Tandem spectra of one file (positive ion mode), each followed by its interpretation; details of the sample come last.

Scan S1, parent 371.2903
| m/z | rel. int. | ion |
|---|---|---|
| 200.128 | 100 | C10H18NO3+ |
| 182.118 | 95 | C10H16NO2+ |
| 136.112 | 43 | C9H14N+ |
| 155.107 | 39 | C9H15O2+ |
| 164.107 | 24 | C10H14NO+ |
| 137.096 | 15 | C9H13O+ |
| 201.131 | 13 |  |
| 183.121 | 12 |  |
| 242.139 | 11 | C12H20NO4+ |
| 312.253 | 11 |  |
| 109.102 | 10 | C8H13+ |
| 95.086 | 8 | C7H11+ |
| 121.101 | 6 | C9H13+ |
| 156.110 | 5 |  |
| 119.086 | 4 | C9H11+ |
| 309.279 | 4 |  |
| 137.115 | 4 |  |
| 165.110 | 3 |  |
ID: Composition C20H39N2O4+; not identified further. Likely class: Fatty Acyls. Estimated probability 1.00. Elutes at 5.5 min.

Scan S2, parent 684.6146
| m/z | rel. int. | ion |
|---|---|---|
| 467.409 | 100 | C29H55O4+ |
| 439.378 | 63 | C27H51O4+ |
| 95.086 | 43 | C7H11+ |
| 468.414 | 32 |  |
| 109.102 | 30 | C8H13+ |
| 183.175 | 25 | C12H23O+ |
| 81.070 | 21 | C6H9+ |
| 440.382 | 19 |  |
| 85.102 | 19 | C6H13+ |
| 83.087 | 14 | C6H11+ |
| 495.450 | 11 |  |
| 97.102 | 10 | C7H13+ |
| 211.207 | 6 | C14H27O+ |
| 523.476 | 6 | C33H63O4+ |
| 411.352 | 5 |  |
| 123.118 | 5 | C9H15+ |
| 157.124 | 4 |  |
| 96.090 | 3 |  |
ID: Lipid: TG 38:0 (C41H78O6, [M+NH4]+). Elutes at 6.5 min.

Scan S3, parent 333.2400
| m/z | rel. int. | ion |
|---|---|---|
| 333.240 | 100 | C19H34NaO3+ (precursor) |
| 91.055 | 20 | C7H7+ |
| 240.269 | 17 |  |
| 95.087 | 9 |  |
| 291.234 | 8 | C19H31O2+ |
| 289.217 | 7 |  |
| 293.210 | 6 | C16H30NaO3+ |
| 121.102 | 5 | C9H13+ |
| 81.071 | 4 | C6H9+ |
| 109.103 | 4 |  |
| 119.087 | 4 | C9H11+ |
| 292.238 | 4 |  |
| 135.118 | 4 | C10H15+ |
| 287.240 | 3 |  |
| 89.061 | 3 |  |
| 83.087 | 3 |  |
| 317.250 | 3 |  |
| 87.045 | 3 | C4H7O2+ |
ID: Composition C19H34NaO3+; not identified further. This ion alone may not settle the call. Estimated probability 0.98. Elutes at 5.5 min.

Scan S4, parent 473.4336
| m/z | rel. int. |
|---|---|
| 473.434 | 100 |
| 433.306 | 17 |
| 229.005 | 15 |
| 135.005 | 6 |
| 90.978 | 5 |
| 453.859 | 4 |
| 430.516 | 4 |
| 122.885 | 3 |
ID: No annotation. Elutes at 7.2 min.

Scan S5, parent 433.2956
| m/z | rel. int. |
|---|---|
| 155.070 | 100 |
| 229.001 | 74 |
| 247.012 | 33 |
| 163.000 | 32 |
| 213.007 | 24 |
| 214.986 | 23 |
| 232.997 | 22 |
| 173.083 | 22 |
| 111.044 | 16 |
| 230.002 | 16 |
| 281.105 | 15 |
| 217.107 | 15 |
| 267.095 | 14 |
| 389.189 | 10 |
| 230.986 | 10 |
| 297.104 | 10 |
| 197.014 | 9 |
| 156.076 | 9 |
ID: No annotation. Elutes at 7.3 min.

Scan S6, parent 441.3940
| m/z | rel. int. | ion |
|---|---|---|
| 83.086 | 100 | C6H11+ |
| 97.102 | 86 | C7H13+ |
| 95.086 | 83 | C7H11+ |
| 81.070 | 67 | C6H9+ |
| 85.102 | 64 | C6H13+ |
| 109.102 | 60 | C8H13+ |
| 423.382 | 50 |  |
| 121.101 | 48 | C9H13+ |
| 135.117 | 44 | C10H15+ |
| 349.346 | 42 |  |
| 111.118 | 37 |  |
| 379.358 | 33 |  |
| 123.117 | 33 | C9H15+ |
| 149.133 | 30 | C11H17+ |
| 107.086 | 28 | C8H11+ |
| 139.112 | 28 | C9H15O+ |
| 93.070 | 24 | C7H9+ |
| 97.066 | 23 |  |
ID: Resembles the [M+H]+ spectrum of MG 18:1 (m/z 357.2999); the precursor differs by +C6H12. Ion C27H53O4+, neutral C27H52O4. Suggests C6H12 more (longer chain). The scaffold is a hypothesis. Elutes at 5.9 min.

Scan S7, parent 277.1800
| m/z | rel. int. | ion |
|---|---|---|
| 149.023 | 100 | C8H5O3+ |
| 172.097 | 97 |  |
| 87.045 | 54 | C4H7O2+ |
| 173.100 | 10 |  |
| 233.136 | 7 |  |
| 219.060 | 7 |  |
| 105.071 | 6 | C8H9+ |
| 91.056 | 6 |  |
| 117.071 | 4 |  |
| 86.061 | 2 |  |
| 88.049 | 2 |  |
| 248.816 | 2 |  |
| 167.036 | 1 |  |
| 109.103 | 1 |  |
| 191.088 | 1 |  |
| 110.072 | 1 |  |
| 277.181 | 1 | C17H25O3+ (precursor) |
| 147.119 | 1 |  |
ID: Composition C17H25O3+; not identified further. Estimated probability 0.92. Elutes at 6.2 min.
Ranked candidates for C17H24O3 [M+H]+: cyclandelate, CC1CC(OC(=O)C(O)c2ccccc2)CC(C)(C)C1: 38% | other: 62%

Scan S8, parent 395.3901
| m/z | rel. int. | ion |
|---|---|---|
| 395.389 | 100 | C26H51O2+ (precursor) |
| 95.086 | 73 | C7H11+ |
| 97.102 | 55 | C7H13+ |
| 83.086 | 52 | C6H11+ |
| 109.101 | 51 | C8H13+ |
| 81.071 | 37 | C6H9+ |
| 123.118 | 33 | C9H15+ |
| 111.118 | 25 | C8H15+ |
| 85.066 | 19 | C5H9O+ |
| 354.378 | 12 |  |
| 137.134 | 10 | C10H17+ |
| 121.102 | 10 | C9H13+ |
| 107.087 | 10 | C8H11+ |
| 85.102 | 9 | C6H13+ |
| 99.082 | 8 |  |
| 135.119 | 6 |  |
| 123.082 | 6 |  |
| 179.181 | 6 | C13H23+ |
ID: Composition C26H51O2+; not identified further. Estimated probability 1.00. Elutes at 6.4 min.

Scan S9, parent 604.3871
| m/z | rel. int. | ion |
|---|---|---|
| 177.128 | 100 | C12H17O+ |
| 263.164 | 62 |  |
| 207.105 | 51 | C15H13N+• |
| 87.045 | 36 | C4H7O2+ |
| 121.065 | 24 | C8H9O+ |
| 264.172 | 17 | C16H24O3+• |
| 219.140 | 6 |  |
| 163.077 | 6 |  |
| 226.954 | 5 |  |
| 90.978 | 5 |  |
| 208.107 | 4 |  |
| 178.132 | 4 |  |
| 410.965 | 4 |  |
| 236.873 | 4 |  |
| 246.290 | 4 |  |
ID: Composition C34H54NO8+; not identified further. Likely class: Benzene and substituted derivatives. Estimated probability 0.98. Elutes at 7.4 min.

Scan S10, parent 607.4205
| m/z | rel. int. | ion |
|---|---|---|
| 177.055 | 100 | C10H9O3+ |
| 145.028 | 24 | C9H5O2+ |
| 178.058 | 12 |  |
| 117.034 | 3 |  |
| 589.410 | 2 |  |
| 146.032 | 2 |  |
| 89.039 | 2 |  |
| 133.086 | 2 |  |
| 89.060 | 1 |  |
ID: Composition C35H59O8+; not identified further. Likely class: Cinnamic acids and derivatives. Estimated probability 0.99. Elutes at 6.0 min.

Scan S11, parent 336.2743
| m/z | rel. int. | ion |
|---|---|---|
| 89.060 | 100 |  |
| 151.096 | 70 | C6H15O4+ |
| 133.086 | 29 |  |
| 85.102 | 20 | C6H13+ |
| 319.287 | 19 |  |
| 95.086 | 12 | C7H11+ |
| 97.102 | 10 | C7H13+ |
| 109.102 | 10 | C8H13+ |
| 81.070 | 10 | C6H9+ |
| 107.071 | 9 | C4H11O3+ |
| 83.086 | 8 | C6H11+ |
| 121.103 | 7 |  |
| 320.289 | 6 |  |
| 90.065 | 6 |  |
| 123.119 | 5 |  |
| 152.102 | 5 |  |
| 135.119 | 5 |  |
| 149.134 | 4 |  |
ID: Ion C17H38NO5+, likely [M+NH4]+ of C17H34O5; structure open. Estimated probability 0.97. Elutes at 5.5 min.

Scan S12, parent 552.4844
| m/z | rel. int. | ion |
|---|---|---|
| 89.060 | 100 |  |
| 262.253 | 99 | C18H32N+ |
| 133.086 | 50 |  |
| 95.087 | 23 |  |
| 85.077 | 22 |  |
| 87.093 | 16 |  |
| 81.071 | 16 | C6H9+ |
| 97.102 | 13 | C7H13+ |
| 109.103 | 12 | C8H13+ |
| 85.102 | 11 | C6H13+ |
| 83.087 | 11 | C6H11+ |
| 355.074 | 10 |  |
| 283.178 | 10 |  |
| 177.114 | 10 |  |
| 535.550 | 10 |  |
| 111.118 | 9 | C8H15+ |
| 123.118 | 9 | C9H15+ |
| 447.355 | 8 |  |
ID: Composition C30H66NO7+; not identified further. Likely class: Organooxygen compounds. Estimated probability 0.97. Elutes at 6.3 min.

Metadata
Organism or sample type: Zea mays
MS platform: Q-Exactive
Method: Q-Exactive LC-MS/MS
Project: 3D-Maize I
Keywords: Maize, Metabolomics, LC-MS/MS
